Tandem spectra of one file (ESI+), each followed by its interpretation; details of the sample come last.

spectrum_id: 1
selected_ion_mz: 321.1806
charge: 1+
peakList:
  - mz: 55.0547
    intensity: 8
    assignment: "C4H7+"
  - mz: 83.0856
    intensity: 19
    assignment: "C6H11+"
  - mz: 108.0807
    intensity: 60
    assignment: "C7H10N+"
  - mz: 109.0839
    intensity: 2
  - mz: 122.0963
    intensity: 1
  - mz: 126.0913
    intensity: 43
    assignment: "C7H12NO+ (C10H13NO3 lost)"
  - mz: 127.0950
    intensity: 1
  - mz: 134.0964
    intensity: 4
    assignment: "C9H12N+ (C8H13NO4 lost)"
  - mz: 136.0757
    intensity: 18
    assignment: "C8H10NO+ (C9H15NO3 lost)"
  - mz: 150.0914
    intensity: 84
    assignment: "C9H12NO+ (C8H13NO3 lost)"
  - mz: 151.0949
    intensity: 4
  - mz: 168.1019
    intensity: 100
    assignment: "C9H14NO2+ (C8H11NO2 lost)"
  - mz: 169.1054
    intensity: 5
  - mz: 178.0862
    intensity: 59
    assignment: "C10H12NO2+ (C7H13NO2 lost)"
  - mz: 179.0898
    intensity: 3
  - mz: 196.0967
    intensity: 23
    assignment: "C10H14NO3+ (C7H11NO lost)"
  - mz: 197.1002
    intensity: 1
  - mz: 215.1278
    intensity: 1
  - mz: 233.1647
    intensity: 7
    assignment: "C14H21N2O+ (C3H4O3 lost)"
  - mz: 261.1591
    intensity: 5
    assignment: "C15H21N2O2+ (C2H4O2 lost)"
  - mz: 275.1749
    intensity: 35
    assignment: "C16H23N2O2+ (CH2O2 lost)"
  - mz: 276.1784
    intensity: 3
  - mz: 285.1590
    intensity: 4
    assignment: "C17H21N2O2+ (2 H2O lost)"
  - mz: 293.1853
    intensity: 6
    assignment: "C16H25N2O3+ (CO lost)"
  - mz: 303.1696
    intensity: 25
    assignment: "C17H23N2O3+ (H2O lost)"
  - mz: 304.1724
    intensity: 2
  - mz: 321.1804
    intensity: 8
    assignment: "precursor"
-> Composition C17H25N2O4+; not identified further. Confidence 1.00. RT 219 s.

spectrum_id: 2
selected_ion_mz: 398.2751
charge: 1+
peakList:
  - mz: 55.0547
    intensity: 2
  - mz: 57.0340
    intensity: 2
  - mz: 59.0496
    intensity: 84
    assignment: "C3H7O+"
  - mz: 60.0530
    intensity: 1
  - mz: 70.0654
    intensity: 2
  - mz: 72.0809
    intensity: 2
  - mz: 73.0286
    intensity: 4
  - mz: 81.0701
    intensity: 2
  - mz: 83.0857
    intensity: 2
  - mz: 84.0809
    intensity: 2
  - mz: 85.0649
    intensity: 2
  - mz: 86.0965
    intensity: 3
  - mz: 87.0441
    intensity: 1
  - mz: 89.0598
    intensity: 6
    assignment: "C4H9O2+"
  - mz: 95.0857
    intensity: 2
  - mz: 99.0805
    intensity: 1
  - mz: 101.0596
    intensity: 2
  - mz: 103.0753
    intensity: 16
    assignment: "C5H11O2+"
  - mz: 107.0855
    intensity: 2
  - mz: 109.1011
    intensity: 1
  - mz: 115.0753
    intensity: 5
    assignment: "C6H11O2+"
  - mz: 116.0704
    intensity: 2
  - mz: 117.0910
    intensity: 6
    assignment: "C6H13O2+"
  - mz: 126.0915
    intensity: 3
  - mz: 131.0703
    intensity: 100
    assignment: "C6H11O3+"
  - mz: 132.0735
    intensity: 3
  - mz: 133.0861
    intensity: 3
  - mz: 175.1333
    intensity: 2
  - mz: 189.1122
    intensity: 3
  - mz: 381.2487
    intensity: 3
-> Ion C18H40NO8+, likely [M+NH4]+ of C18H36O8; structure open. Confidence 0.98. RT 232 s.
Ranked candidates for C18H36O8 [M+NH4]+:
- CC(O)COC(C)COC(C)COC(C)COC(C)COC(C)C(=O)O (in silico), p=0.20
- CC(O)COC(C)COC(C)COC(C)C(=O)OC(C)COC(C)CO, p=0.03
- none of these, p=0.77

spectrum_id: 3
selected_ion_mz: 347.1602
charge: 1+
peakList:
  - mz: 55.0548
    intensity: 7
    assignment: "C4H7+"
  - mz: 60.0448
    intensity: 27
    assignment: "C2H6NO+"
  - mz: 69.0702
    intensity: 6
    assignment: "C5H9+"
  - mz: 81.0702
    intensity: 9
    assignment: "C6H9+"
  - mz: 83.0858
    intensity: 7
    assignment: "C6H11+"
  - mz: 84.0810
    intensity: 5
    assignment: "C5H10N+"
  - mz: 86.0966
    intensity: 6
    assignment: "C5H12N+"
  - mz: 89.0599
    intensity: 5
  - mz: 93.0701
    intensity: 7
    assignment: "C7H9+"
  - mz: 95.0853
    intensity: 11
    assignment: "C7H11+"
  - mz: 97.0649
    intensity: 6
    assignment: "C6H9O+"
  - mz: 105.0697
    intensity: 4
    assignment: "C8H9+"
  - mz: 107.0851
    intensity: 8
    assignment: "C8H11+"
  - mz: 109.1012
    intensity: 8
    assignment: "C8H13+"
  - mz: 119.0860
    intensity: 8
    assignment: "C9H11+"
  - mz: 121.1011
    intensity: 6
    assignment: "C9H13+"
  - mz: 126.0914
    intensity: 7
    assignment: "C7H12NO+"
  - mz: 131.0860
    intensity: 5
    assignment: "C10H11+"
  - mz: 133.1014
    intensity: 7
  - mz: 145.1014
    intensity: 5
    assignment: "C11H13+"
  - mz: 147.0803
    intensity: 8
    assignment: "C10H11O+"
  - mz: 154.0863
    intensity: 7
    assignment: "C8H12NO2+ (C10H11NO3 lost)"
  - mz: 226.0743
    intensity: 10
    assignment: "C13H10N2O2+•"
  - mz: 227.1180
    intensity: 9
    assignment: "C14H15N2O+ (C4H8O4 lost)"
  - mz: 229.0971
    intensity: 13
    assignment: "C13H13N2O2+ (C5H10O3 lost)"
  - mz: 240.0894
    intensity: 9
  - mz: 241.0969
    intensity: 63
    assignment: "C14H13N2O2+ (C4H10O3 lost)"
  - mz: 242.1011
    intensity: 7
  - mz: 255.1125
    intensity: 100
    assignment: "C15H15N2O2+ (C3H8O3 lost)"
  - mz: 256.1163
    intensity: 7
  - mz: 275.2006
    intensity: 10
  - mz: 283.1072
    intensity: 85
    assignment: "C16H15N2O3+ (C2H8O2 lost)"
  - mz: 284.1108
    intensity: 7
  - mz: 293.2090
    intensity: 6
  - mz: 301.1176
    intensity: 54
    assignment: "C16H17N2O4+ (C2H6O lost)"
  - mz: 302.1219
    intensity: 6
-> Ion C18H23N2O5+, likely [M+H]+ of C18H22N2O5; structure open. Confidence 0.91. RT 233 s.

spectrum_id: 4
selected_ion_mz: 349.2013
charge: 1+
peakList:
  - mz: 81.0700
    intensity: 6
    assignment: "C6H9+"
  - mz: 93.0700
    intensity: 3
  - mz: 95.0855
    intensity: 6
    assignment: "C7H11+"
  - mz: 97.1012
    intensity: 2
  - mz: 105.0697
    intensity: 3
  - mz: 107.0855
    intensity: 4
    assignment: "C8H11+"
  - mz: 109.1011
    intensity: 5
    assignment: "C8H13+"
  - mz: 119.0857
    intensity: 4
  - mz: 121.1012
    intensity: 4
    assignment: "C9H13+"
  - mz: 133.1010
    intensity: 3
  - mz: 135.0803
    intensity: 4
    assignment: "C9H11O+"
  - mz: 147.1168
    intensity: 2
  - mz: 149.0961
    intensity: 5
    assignment: "C10H13O+"
  - mz: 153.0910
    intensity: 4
    assignment: "C9H13O2+ (C11H16O3 lost)"
  - mz: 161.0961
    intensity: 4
    assignment: "C11H13O+ (C9H16O4 lost)"
  - mz: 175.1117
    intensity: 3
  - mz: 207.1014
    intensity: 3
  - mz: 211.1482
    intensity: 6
    assignment: "C16H19+ (C4H10O5 lost)"
  - mz: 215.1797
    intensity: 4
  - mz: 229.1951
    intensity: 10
    assignment: "C17H25+ (C3H4O5 lost)"
  - mz: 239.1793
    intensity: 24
    assignment: "C18H23+ (C2H6O5 lost)"
  - mz: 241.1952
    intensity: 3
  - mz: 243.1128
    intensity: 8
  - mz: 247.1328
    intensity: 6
    assignment: "C15H19O3+ (C5H10O2 lost)"
  - mz: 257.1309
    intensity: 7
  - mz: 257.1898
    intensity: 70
    assignment: "C18H25O+ (C2H4O4 lost)"
  - mz: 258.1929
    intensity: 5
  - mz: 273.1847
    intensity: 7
    assignment: "C18H25O2+ (C2H4O3 lost)"
  - mz: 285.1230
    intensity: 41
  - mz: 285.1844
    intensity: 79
    assignment: "C19H25O2+ (CH2O2 + H2O lost)"
  - mz: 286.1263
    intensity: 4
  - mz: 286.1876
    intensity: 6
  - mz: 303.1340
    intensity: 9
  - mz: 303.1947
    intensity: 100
    assignment: "C19H27O3+ (CH2O2 lost)"
  - mz: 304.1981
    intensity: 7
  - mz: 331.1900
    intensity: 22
    assignment: "C20H27O4+ (H2O lost)"
-> Ion C20H29O5+, likely [M+H]+ of C20H28O5; structure open. Confidence 0.96. RT 233 s.
Ranked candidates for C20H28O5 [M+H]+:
- Gibberellin A53, C=C1CC23CC1(O)CCC2C1(C)CCCC(C)(C(=O)O)C1C3C(=O)O, p=0.09
- C=C1CC23CC1CCC2C1(CO)CCCC(C)(C(=O)O)C1C3C(=O)O, p=0.07
- C=C1CC2(C=O)CC1CCC2C1(C)CCCC(C)(C(=O)O)C1C(=O)O, p=0.03
- none of these, p=0.81

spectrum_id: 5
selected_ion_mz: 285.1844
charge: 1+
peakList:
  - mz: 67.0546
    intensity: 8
    assignment: "C5H7+"
  - mz: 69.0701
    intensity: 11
    assignment: "C5H9+"
  - mz: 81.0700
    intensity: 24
    assignment: "C6H9+"
  - mz: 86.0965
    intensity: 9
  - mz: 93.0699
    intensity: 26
    assignment: "C7H9+ (C12H16O2 lost)"
  - mz: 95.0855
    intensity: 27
    assignment: "C7H11+ (C12H14O2 lost)"
  - mz: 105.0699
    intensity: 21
    assignment: "C8H9+ (C11H16O2 lost)"
  - mz: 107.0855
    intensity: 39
    assignment: "C8H11+ (C11H14O2 lost)"
  - mz: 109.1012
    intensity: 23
    assignment: "C8H13+ (C11H12O2 lost)"
  - mz: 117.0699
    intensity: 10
    assignment: "C9H9+ (C10H16O2 lost)"
  - mz: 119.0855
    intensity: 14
    assignment: "C9H11+ (C10H14O2 lost)"
  - mz: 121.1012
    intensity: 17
    assignment: "C9H13+ (C10H12O2 lost)"
  - mz: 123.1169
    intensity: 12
    assignment: "C9H15+ (C10H10O2 lost)"
  - mz: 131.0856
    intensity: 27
    assignment: "C10H11+ (C9H14O2 lost)"
  - mz: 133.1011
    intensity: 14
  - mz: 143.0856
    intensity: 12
    assignment: "C11H11+ (C8H14O2 lost)"
  - mz: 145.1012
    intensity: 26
    assignment: "C11H13+ (C8H12O2 lost)"
  - mz: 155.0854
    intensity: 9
    assignment: "C12H11+ (C7H14O2 lost)"
  - mz: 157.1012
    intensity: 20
    assignment: "C12H13+ (C7H12O2 lost)"
  - mz: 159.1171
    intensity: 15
    assignment: "C12H15+ (C7H10O2 lost)"
  - mz: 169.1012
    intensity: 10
    assignment: "C13H13+ (C6H12O2 lost)"
  - mz: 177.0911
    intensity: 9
    assignment: "C11H13O2+ (C8H12 lost)"
  - mz: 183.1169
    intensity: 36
    assignment: "C14H15+ (C5H10O2 lost)"
  - mz: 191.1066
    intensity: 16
    assignment: "C12H15O2+ (C7H10 lost)"
  - mz: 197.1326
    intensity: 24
    assignment: "C15H17+ (C4H8O2 lost)"
  - mz: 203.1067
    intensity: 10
    assignment: "C13H15O2+ (C6H10 lost)"
  - mz: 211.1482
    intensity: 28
    assignment: "C16H19+ (C3H6O2 lost)"
  - mz: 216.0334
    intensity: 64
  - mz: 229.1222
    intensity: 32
    assignment: "C15H17O2+ (C4H8 lost)"
  - mz: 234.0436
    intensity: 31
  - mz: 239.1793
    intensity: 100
    assignment: "C18H23+ (CH2O2 lost)"
  - mz: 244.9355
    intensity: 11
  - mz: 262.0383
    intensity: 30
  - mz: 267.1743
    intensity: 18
    assignment: "C19H23O+ (H2O lost)"
  - mz: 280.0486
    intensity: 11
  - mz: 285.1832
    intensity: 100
    assignment: "precursor"
-> Composition C19H25O2+; not identified further. Confidence 1.00. RT 223 s.

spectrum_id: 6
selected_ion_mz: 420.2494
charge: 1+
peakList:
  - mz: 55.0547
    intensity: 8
    assignment: "C4H7+"
  - mz: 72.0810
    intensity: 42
    assignment: "C4H10N+"
  - mz: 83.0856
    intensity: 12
    assignment: "C6H11+"
  - mz: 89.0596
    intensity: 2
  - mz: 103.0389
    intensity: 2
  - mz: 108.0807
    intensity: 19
    assignment: "C7H10N+"
  - mz: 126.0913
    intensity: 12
    assignment: "C7H12NO+"
  - mz: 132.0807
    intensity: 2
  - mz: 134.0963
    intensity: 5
    assignment: "C9H12N+"
  - mz: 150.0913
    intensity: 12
    assignment: "C9H12NO+"
  - mz: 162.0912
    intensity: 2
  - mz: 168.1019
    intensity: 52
    assignment: "C9H14NO2+"
  - mz: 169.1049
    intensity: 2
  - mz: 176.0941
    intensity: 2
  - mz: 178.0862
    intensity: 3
    assignment: "C10H12NO2+"
  - mz: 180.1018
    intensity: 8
    assignment: "C10H14NO2+"
  - mz: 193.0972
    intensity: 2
    assignment: "C10H13N2O2+"
  - mz: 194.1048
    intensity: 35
    assignment: "C10H14N2O2+•"
  - mz: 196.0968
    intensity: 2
    assignment: "C10H14NO3+"
  - mz: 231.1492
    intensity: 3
    assignment: "C14H19N2O+ (C8H15NO4 lost)"
  - mz: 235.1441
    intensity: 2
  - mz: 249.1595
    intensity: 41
    assignment: "C14H21N2O2+ (C8H13NO3 lost)"
  - mz: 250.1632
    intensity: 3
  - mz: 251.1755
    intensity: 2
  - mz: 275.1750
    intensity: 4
    assignment: "C16H23N2O2+ (C6H11NO3 lost)"
  - mz: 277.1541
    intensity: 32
    assignment: "C15H21N2O3+ (C7H13NO2 lost)"
  - mz: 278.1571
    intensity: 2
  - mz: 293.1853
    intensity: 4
    assignment: "C16H25N2O3+ (C6H9NO2 lost)"
  - mz: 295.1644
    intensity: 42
    assignment: "C15H23N2O4+ (C7H11NO lost)"
  - mz: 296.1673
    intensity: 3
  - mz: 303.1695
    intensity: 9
    assignment: "C17H23N2O3+ (C5H11NO2 lost)"
  - mz: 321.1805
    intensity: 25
    assignment: "C17H25N2O4+ (C5H9NO lost)"
  - mz: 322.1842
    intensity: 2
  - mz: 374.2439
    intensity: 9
    assignment: "C21H32N3O3+ (CH2O2 lost)"
  - mz: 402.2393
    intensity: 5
    assignment: "C22H32N3O4+ (H2O lost)"
  - mz: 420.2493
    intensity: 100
    assignment: "precursor"
-> Composition C22H34N3O5+; not identified further. Confidence 0.98. RT 208 s.

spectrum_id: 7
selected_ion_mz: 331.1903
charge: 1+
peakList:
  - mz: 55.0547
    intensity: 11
    assignment: "C4H7+"
  - mz: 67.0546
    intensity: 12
    assignment: "C5H7+"
  - mz: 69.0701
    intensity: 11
    assignment: "C5H9+"
  - mz: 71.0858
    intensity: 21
    assignment: "C5H11+"
  - mz: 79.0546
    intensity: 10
    assignment: "C6H7+"
  - mz: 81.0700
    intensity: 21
    assignment: "C6H9+"
  - mz: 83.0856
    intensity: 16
    assignment: "C6H11+"
  - mz: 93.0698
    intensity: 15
    assignment: "C7H9+"
  - mz: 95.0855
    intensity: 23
    assignment: "C7H11+"
  - mz: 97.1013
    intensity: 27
    assignment: "C7H13+"
  - mz: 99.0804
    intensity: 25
    assignment: "C6H11O+"
  - mz: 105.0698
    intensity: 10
    assignment: "C8H9+"
  - mz: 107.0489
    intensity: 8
    assignment: "C7H7O+"
  - mz: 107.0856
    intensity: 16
    assignment: "C8H11+"
  - mz: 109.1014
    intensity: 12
    assignment: "C8H13+"
  - mz: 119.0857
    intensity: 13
    assignment: "C9H11+"
  - mz: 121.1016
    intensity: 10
    assignment: "C9H13+"
  - mz: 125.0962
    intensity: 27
    assignment: "C8H13O+"
  - mz: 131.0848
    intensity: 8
    assignment: "C10H11+"
  - mz: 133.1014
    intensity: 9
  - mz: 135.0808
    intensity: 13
    assignment: "C9H11O+ (C11H16O3 lost)"
  - mz: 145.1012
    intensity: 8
    assignment: "C11H13+ (C9H14O4 lost)"
  - mz: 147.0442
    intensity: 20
    assignment: "C9H7O2+ (C11H20O2 lost)"
  - mz: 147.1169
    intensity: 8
    assignment: "C11H15+ (C9H12O4 lost)"
  - mz: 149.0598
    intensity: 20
    assignment: "C9H9O2+ (C11H18O2 lost)"
  - mz: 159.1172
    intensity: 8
    assignment: "C12H15+ (C8H12O4 lost)"
  - mz: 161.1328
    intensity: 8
    assignment: "C12H17+ (C8H10O4 lost)"
  - mz: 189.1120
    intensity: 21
    assignment: "C9H17O4+ (C11H10 lost)"
  - mz: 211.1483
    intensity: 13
    assignment: "C16H19+ (C4H8O4 lost)"
  - mz: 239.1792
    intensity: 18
    assignment: "C18H23+ (C2H4O4 lost)"
  - mz: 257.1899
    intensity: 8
    assignment: "C18H25O+ (C2H2O3 lost)"
  - mz: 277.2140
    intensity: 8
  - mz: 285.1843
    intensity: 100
    assignment: "C19H25O2+ (CH2O2 lost)"
  - mz: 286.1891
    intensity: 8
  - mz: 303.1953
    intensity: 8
    assignment: "C19H27O3+ (CO lost)"
  - mz: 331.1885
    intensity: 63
    assignment: "precursor"
-> Composition C20H27O4+; not identified further. Confidence 0.99. Possibly an in-source product of scan 4. RT 235 s.

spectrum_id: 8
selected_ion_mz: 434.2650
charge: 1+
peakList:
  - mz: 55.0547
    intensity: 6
    assignment: "C4H7+"
  - mz: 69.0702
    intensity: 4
    assignment: "C5H9+"
  - mz: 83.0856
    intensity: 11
    assignment: "C6H11+"
  - mz: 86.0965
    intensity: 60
    assignment: "C5H12N+"
  - mz: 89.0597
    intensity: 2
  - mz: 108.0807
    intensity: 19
    assignment: "C7H10N+"
  - mz: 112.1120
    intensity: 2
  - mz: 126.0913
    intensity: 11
    assignment: "C7H12NO+"
  - mz: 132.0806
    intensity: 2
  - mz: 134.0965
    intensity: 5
    assignment: "C9H12N+"
  - mz: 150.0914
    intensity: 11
    assignment: "C9H12NO+"
  - mz: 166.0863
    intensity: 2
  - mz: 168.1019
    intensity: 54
    assignment: "C9H14NO2+"
  - mz: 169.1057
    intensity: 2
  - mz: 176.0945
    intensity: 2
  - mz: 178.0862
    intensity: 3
    assignment: "C10H12NO2+"
  - mz: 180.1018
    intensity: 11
    assignment: "C10H14NO2+"
  - mz: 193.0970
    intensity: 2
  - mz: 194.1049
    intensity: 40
    assignment: "C10H14N2O2+•"
  - mz: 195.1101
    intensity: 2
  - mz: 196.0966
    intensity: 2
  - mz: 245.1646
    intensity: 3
    assignment: "C15H21N2O+ (C8H15NO4 lost)"
  - mz: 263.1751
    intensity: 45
    assignment: "C15H23N2O2+ (C8H13NO3 lost)"
  - mz: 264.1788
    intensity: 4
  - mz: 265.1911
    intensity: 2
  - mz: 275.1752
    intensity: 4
    assignment: "C16H23N2O2+ (C7H13NO3 lost)"
  - mz: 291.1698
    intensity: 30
    assignment: "C16H23N2O3+ (C7H13NO2 lost)"
  - mz: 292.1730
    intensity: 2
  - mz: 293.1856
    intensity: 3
    assignment: "C16H25N2O3+ (C7H11NO2 lost)"
  - mz: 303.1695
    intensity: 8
    assignment: "C17H23N2O3+ (C6H13NO2 lost)"
  - mz: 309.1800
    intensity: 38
    assignment: "C16H25N2O4+ (C7H11NO lost)"
  - mz: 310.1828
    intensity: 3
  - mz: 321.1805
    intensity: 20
    assignment: "C17H25N2O4+ (C6H11NO lost)"
  - mz: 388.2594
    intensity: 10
    assignment: "C22H34N3O3+ (CH2O2 lost)"
  - mz: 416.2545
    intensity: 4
    assignment: "C23H34N3O4+ (H2O lost)"
  - mz: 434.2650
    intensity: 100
    assignment: "precursor"
-> Composition C23H36N3O5+; not identified further. Confidence 0.98. RT 222 s.

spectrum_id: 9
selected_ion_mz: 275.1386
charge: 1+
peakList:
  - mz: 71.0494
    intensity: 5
    assignment: "C4H7O+"
  - mz: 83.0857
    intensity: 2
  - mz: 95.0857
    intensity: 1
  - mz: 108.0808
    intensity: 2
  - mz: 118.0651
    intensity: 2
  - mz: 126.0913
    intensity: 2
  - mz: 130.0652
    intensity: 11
    assignment: "C9H8N+ (C6H11NO3 lost)"
  - mz: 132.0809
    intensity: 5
    assignment: "C9H10N+ (C6H9NO3 lost)"
  - mz: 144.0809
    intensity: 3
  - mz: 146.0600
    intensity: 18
    assignment: "C9H8NO+ (C6H11NO2 lost)"
  - mz: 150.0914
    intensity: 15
    assignment: "C9H12NO+ (C6H7NO2 lost)"
  - mz: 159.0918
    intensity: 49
    assignment: "C10H11N2+ (C5H8O3 lost)"
  - mz: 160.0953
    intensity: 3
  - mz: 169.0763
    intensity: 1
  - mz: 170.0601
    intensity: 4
    assignment: "C11H8NO+ (C4H11NO2 lost)"
  - mz: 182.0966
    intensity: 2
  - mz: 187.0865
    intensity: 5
    assignment: "C11H11N2O+ (C4H8O2 lost)"
  - mz: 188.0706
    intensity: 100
    assignment: "C11H10NO2+ (C4H9NO lost)"
  - mz: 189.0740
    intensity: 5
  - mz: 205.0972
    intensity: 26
    assignment: "C11H13N2O2+ (C4H6O lost)"
  - mz: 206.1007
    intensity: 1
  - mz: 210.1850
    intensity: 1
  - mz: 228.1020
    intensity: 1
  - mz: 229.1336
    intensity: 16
    assignment: "C14H17N2O+ (CH2O2 lost)"
  - mz: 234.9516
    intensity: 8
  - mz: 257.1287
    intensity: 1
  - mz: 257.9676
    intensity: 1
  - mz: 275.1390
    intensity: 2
    assignment: "precursor"
-> Ion C15H19N2O3+, likely [M+H]+ of C15H18N2O3; structure open. Confidence 0.99. RT 219 s.
Ranked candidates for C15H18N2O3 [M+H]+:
- 3-(1H-indol-3-yl)-2-(2-methylpropanamido)propanoic acid, CC(C)C(=O)NC(Cc1c[nH]c2ccccc12)C(=O)O, p=0.07
- C4:0 N-Acyl Tryptophan, CCCC(=O)NC(Cc1c[nH]c2ccccc12)C(=O)O (in silico), p=0.05
- none of these, p=0.88

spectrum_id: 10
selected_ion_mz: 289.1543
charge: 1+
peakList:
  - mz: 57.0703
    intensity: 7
    assignment: "C4H9+"
  - mz: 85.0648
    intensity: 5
    assignment: "C5H9O+"
  - mz: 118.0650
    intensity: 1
    assignment: "C8H8N+ (C8H13NO3 lost)"
  - mz: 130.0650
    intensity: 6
    assignment: "C9H8N+ indolylmethyl (quinolinium)"
  - mz: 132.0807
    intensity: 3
    assignment: "C9H10N+ (C7H11NO3 lost)"
  - mz: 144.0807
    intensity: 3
    assignment: "C10H10N+ (C6H11NO3 lost)"
  - mz: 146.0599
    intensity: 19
    assignment: "C9H8NO+ (C7H13NO2 lost)"
  - mz: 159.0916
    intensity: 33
    assignment: "C10H11N2+ tryptophan immonium"
  - mz: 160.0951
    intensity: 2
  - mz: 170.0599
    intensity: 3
    assignment: "C11H8NO+ (C5H13NO2 lost)"
  - mz: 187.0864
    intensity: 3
    assignment: "C11H11N2O+ (C5H10O2 lost)"
  - mz: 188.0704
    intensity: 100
    assignment: "C11H10NO2+ (C5H11NO lost)"
  - mz: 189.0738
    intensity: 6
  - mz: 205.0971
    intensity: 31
    assignment: "C11H13N2O2+ (C5H8O lost)"
  - mz: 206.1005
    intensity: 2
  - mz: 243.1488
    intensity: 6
    assignment: "C15H19N2O+ (CH2O2 lost)"
-> [M+H]+, C16H20N2O3, CCCCC(=O)NC(Cc1c[nH]c2ccccc12)C(=O)O, Trp-C5:0 [level 2]. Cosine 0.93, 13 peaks. RT 238 s.

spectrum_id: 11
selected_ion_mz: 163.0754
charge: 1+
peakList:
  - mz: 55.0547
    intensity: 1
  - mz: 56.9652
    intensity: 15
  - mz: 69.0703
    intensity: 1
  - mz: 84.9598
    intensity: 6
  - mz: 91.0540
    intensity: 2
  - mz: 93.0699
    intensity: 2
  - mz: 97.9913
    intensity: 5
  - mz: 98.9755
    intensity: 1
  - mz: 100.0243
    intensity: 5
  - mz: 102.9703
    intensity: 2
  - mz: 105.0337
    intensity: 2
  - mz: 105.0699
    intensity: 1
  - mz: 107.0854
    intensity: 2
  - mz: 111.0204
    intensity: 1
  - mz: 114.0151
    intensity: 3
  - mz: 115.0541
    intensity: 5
    assignment: "C9H7+ (CH4O2 lost)"
  - mz: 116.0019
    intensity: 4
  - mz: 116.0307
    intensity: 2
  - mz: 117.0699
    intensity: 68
    assignment: "C9H9+ (CH2O2 lost)"
  - mz: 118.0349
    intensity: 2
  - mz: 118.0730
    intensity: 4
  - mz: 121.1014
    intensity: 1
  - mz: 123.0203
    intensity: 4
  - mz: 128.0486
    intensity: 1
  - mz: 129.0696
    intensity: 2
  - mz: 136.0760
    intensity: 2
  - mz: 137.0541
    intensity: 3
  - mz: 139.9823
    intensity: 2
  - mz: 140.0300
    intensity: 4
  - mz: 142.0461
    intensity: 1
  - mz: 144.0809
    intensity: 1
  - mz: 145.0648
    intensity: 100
    assignment: "C10H9O+ (H2O lost)"
  - mz: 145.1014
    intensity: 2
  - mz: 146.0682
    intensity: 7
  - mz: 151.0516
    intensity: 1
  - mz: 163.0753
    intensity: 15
    assignment: "precursor"
-> Composition C10H11O2+; not identified further. Possibly formed in the source. Confidence 1.00. RT 237 s.

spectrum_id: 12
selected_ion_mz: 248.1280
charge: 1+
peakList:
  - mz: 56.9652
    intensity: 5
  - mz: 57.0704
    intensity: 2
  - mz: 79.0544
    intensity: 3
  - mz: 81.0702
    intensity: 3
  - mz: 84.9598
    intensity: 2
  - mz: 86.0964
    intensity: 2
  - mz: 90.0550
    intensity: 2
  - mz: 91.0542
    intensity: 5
    assignment: "C7H7+ (C7H11NO3 lost)"
  - mz: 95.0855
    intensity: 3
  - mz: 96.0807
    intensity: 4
    assignment: "C6H10N+ (C8H8O3 lost)"
  - mz: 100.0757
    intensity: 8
    assignment: "C5H10NO+ (C9H8O2 lost)"
  - mz: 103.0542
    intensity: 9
    assignment: "C8H7+ (C6H11NO3 lost)"
  - mz: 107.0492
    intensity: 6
    assignment: "C7H7O+ (C7H11NO2 lost)"
  - mz: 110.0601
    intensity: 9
    assignment: "C6H8NO+ (C8H10O2 lost)"
  - mz: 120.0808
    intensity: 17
    assignment: "C8H10N+ (C6H8O3 lost)"
  - mz: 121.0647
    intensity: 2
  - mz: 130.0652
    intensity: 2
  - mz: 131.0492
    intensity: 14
    assignment: "C9H7O+ (C5H11NO2 lost)"
  - mz: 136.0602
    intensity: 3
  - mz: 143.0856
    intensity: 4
    assignment: "C11H11+ (C3H7NO3 lost)"
  - mz: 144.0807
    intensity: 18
    assignment: "C10H10N+ (C4H8O3 lost)"
  - mz: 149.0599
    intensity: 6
    assignment: "C9H9O2+ (C5H9NO lost)"
  - mz: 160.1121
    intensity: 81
    assignment: "C11H14N+ (C3H4O3 lost)"
  - mz: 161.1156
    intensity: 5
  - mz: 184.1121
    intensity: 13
    assignment: "C13H14N+ (CH2O2 + H2O lost)"
  - mz: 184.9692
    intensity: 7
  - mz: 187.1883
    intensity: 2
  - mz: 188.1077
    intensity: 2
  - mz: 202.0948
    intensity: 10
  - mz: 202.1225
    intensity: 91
    assignment: "C13H16NO+ (CH2O2 lost)"
  - mz: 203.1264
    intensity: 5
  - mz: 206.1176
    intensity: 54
    assignment: "C12H16NO2+ (C2H2O lost)"
  - mz: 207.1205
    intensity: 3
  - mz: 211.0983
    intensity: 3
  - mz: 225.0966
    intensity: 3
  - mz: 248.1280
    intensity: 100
    assignment: "precursor"
-> Ion C14H18NO3+, likely [M+H]+ of C14H17NO3; structure open. Likely class: Carboxylic acids and derivatives. Confidence 0.98. RT 237 s.
Ranked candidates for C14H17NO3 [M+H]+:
- 2-(4-oxopent-2-en-2-ylamino)-3-phenylpropanoic acid, CC(=O)C=C(C)NC(Cc1ccccc1)C(=O)O, p=0.44
- none of these, p=0.56

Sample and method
Species: Homo sapiens
Acquired on: Q Exactive
Study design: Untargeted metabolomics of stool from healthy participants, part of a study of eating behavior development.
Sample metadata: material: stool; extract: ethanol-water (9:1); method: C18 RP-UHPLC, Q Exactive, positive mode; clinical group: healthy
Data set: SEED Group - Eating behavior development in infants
